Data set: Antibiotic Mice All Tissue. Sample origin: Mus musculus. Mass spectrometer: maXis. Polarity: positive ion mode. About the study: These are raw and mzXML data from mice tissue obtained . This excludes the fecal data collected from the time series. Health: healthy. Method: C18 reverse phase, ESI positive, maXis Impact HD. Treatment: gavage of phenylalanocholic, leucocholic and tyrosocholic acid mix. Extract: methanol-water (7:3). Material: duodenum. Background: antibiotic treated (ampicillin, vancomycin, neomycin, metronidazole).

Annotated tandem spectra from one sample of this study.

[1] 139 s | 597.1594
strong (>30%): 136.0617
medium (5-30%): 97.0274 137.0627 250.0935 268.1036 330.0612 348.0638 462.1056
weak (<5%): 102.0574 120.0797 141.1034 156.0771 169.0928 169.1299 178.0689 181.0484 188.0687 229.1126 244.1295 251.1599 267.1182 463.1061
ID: C20H26N10O10P+; most likely C20H25N10O10P as [M+H]+. No structure assigned. Class: Purine nucleotides.
Ranked candidates for C20H25N10O10P [M+H]+: Nc1ncnc2c1ncn2C1OC(COP(=O)(O)OC2C(CO)OC(n3cnc4c(N)ncnc43)C2O)C(O)C1O, p=46%; Nc1ncnc2c1ncn2C1OC(COP(=O)(O)OC2C(O)C(CO)OC2n2cnc3c(N)ncnc32)C(O)C1O, p=18%; Nc1ncnc2c1ncn2C1OC(COP(=O)(O)OCC2OC(n3cnc4c(N)ncnc43)C(O)C2O)C(O)C1O, p=3%; Nc1ncnc2c1ncn2C1OC(CO)C(OP(=O)(O)OC2C(CO)OC(n3cnc4c(N)ncnc43)C2O)C1O, p=3%; other, p=30%

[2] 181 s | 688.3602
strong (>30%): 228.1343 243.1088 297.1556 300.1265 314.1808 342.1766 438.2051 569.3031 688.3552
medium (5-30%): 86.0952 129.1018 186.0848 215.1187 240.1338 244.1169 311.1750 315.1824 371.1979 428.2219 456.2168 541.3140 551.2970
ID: No annotation.

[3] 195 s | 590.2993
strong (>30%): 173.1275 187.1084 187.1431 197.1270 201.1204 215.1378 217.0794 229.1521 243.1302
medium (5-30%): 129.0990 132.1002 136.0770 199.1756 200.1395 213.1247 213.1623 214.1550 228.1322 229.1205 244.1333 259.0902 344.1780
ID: Unassigned.

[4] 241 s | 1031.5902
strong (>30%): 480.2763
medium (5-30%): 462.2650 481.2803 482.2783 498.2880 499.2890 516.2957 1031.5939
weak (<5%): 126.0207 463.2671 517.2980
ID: The ion is C52H91N2O14S2+. Class: Steroids and steroid derivatives.
Ranked candidates for C26H45NO7S [2M+H]+: taurohyocholic acid, CC(CCC(=O)NCCS(=O)(=O)O)C1CCC2C3C(O)C(O)C4CC(O)CCC4(C)C3CCC12C, p=30%; other, p=70%

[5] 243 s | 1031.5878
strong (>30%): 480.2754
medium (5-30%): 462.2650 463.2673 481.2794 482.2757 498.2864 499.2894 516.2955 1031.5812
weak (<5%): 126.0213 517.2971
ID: The ion is C52H91N2O14S2+. Class: Steroids and steroid derivatives.
Ranked candidates for C26H45NO7S [2M+H]+: taurohyocholic acid, CC(CCC(=O)NCCS(=O)(=O)O)C1CCC2C3C(O)C(O)C4CC(O)CCC4(C)C3CCC12C, p=30%; other, p=70%

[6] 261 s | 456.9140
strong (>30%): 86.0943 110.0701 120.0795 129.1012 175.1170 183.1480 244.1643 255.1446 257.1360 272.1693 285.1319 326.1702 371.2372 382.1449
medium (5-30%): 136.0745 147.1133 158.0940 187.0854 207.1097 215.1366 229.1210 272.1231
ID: Unknown.

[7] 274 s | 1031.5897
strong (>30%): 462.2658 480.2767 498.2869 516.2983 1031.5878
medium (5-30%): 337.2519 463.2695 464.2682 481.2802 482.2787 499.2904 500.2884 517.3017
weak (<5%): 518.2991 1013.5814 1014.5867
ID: The ion is C52H91N2O14S2+. Class: Steroids and steroid derivatives.

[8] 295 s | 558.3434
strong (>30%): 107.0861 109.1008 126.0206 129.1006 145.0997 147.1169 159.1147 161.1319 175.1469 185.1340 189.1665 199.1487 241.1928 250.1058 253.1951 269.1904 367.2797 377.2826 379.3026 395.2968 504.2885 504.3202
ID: Peaks explained: 161.1319 C12H17+, 147.1169 C11H15+, 145.0997 C11H13+, 126.0206 C2H8NO3S+. C29H52NO7S+; most likely C29H51NO7S as [M+H]+. No structure assigned. Class: Steroids and steroid derivatives.
Ranked candidates for C29H51NO7S [M+H]+: CC(CCCC(C)C1CCC2C3C(O)CC4CC(O)CC(O)C4(C)C3CCC12C)C(=O)NCCS(=O)(=O)O, p=8%; CC(CCCC(C)C1CCC2C3C(O)CC4CC(O)CCC4(C)C3CC(O)C12C)C(=O)NCCS(=O)(=O)O, p=4%; other, p=88%

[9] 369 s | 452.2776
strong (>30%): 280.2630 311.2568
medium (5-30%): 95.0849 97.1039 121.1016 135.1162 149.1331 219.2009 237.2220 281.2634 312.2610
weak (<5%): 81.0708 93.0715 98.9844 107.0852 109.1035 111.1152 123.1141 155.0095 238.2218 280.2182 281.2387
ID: Main product ions: 311.2568 C19H35O3+, 280.2630 C18H34NO+, 135.1162 C10H15+, 95.0849 C7H11+. Fragments are those of a lysophosphatidylethanolamine. Mass fits LPE 16:1, C21H42NO7P, as [M+H]+.

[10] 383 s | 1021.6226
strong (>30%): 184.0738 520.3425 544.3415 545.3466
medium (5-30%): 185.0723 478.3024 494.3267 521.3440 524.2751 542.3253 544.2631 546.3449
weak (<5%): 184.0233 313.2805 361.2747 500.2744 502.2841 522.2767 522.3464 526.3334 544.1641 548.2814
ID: Unassigned.

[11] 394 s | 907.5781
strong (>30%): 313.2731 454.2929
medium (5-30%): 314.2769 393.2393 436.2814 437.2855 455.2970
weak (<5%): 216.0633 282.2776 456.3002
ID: The ion is C42H89N2O14P2+. Class: Glycerophospholipids.

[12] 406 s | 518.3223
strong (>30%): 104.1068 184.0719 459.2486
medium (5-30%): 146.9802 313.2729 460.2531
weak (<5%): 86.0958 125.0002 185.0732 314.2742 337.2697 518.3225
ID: Fragments: 459.2486 C21H41NaO7P+, 313.2729 C19H37O3+, 104.1068 C5H14NO+. The ion is C24H50NNaO7P+. Class: Glycerophospholipids.

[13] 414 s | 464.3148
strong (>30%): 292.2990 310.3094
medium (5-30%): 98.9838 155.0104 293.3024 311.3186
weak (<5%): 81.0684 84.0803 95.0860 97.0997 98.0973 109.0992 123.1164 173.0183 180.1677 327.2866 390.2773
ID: Main product ions: 310.3094 C20H40NO+, 292.2990 C20H38N+, 155.0104 C3H8O5P+, 98.9838 H4O4P+. C23H47NO6P+; most likely C23H46NO6P as [M+H]+. No structure assigned. Class: Glycerophospholipids.
Ranked candidates for C23H46NO6P [M+H]+: CCCCCC=CCC=CCCCCCCCCNCCOP(=O)(O)OCC(O)CO (in silico), p=14%; other, p=86%

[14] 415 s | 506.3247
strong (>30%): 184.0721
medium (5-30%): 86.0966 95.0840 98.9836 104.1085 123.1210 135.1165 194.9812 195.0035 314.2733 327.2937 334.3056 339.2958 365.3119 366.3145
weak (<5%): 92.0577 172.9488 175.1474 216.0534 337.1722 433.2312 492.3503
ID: Fragments: 195.0035 C5H8O6P+, 184.0721 C5H15NO4P+, 104.1085 C5H14NO+. Best ion formula, uncertain: C25H49NO7P+. Class: Glycerophospholipids.

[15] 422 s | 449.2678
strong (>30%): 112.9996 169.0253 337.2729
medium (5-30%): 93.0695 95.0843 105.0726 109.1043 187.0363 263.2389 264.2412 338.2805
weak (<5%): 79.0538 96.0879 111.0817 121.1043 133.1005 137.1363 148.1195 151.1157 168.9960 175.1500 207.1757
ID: Main product ions: 337.2729 C21H37O3+, 263.2389 C18H31O+, 187.0363 C4H12O6P+, 169.0253 C4H10O5P+, 112.9996 CH6O4P+, 95.0843 C7H11+. C22H42O7P+; most likely C22H41O7P as [M+H]+. No structure assigned.
Ranked candidates for C22H41O7P [M+H]+: CCCCCC=CCC=CCCCCCCCC(=O)OCC(O)COP(=O)(O)OC, p=48%; CCCCCC=CCC=CCCCCCCCC(=O)OC(CO)COP(=O)(O)OC (in silico), p=5%; other, p=47%

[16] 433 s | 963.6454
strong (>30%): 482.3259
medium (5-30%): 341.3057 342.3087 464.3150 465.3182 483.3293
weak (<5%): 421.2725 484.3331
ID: The ion is C46H97N2O14P2+. Class: Glycerophospholipids.

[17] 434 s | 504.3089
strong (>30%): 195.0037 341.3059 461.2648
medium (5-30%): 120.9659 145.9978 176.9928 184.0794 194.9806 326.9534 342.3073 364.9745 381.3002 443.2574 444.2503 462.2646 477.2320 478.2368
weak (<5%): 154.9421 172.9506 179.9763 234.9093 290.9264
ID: Assigned ions: 461.2648 C21H43NaO7P+, 341.3059 C21H41O3+. Tentative: LPE 18:0 (C23H48NO7P, [M+Na]+).

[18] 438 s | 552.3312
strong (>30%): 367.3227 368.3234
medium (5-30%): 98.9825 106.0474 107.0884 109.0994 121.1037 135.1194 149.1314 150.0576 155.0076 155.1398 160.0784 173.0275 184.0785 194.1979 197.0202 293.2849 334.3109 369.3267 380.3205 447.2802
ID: Fragments: 367.3227 C23H43O3+, 334.3109 C22H40NO+, 293.2849 C20H37O+, 149.1314 C11H17+, 109.0994 C8H13+, 98.9825 H4O4P+. The ion is C26H51NO9P+. Class: Glycerophospholipids.

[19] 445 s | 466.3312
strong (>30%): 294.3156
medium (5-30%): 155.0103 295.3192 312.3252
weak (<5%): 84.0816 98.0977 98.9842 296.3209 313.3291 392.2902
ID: Assigned ions: 392.2902 C20H43NO4P+, 312.3252 C20H42NO+, 294.3156 C20H40N+, 155.0103 C3H8O5P+, 98.9842 H4O4P+. The ion is C23H49NO6P+.

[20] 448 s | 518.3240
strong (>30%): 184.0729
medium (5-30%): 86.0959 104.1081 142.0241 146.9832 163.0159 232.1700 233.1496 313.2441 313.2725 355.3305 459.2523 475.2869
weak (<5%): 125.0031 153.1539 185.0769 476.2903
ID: Peaks explained: 459.2523 C21H41NaO7P+, 313.2725 C19H37O3+, 232.1700 C15H22NO+, 104.1081 C5H14NO+, 86.0959 C5H12N+. The ion is C24H50NNaO7P+. Class: Glycerophospholipids.
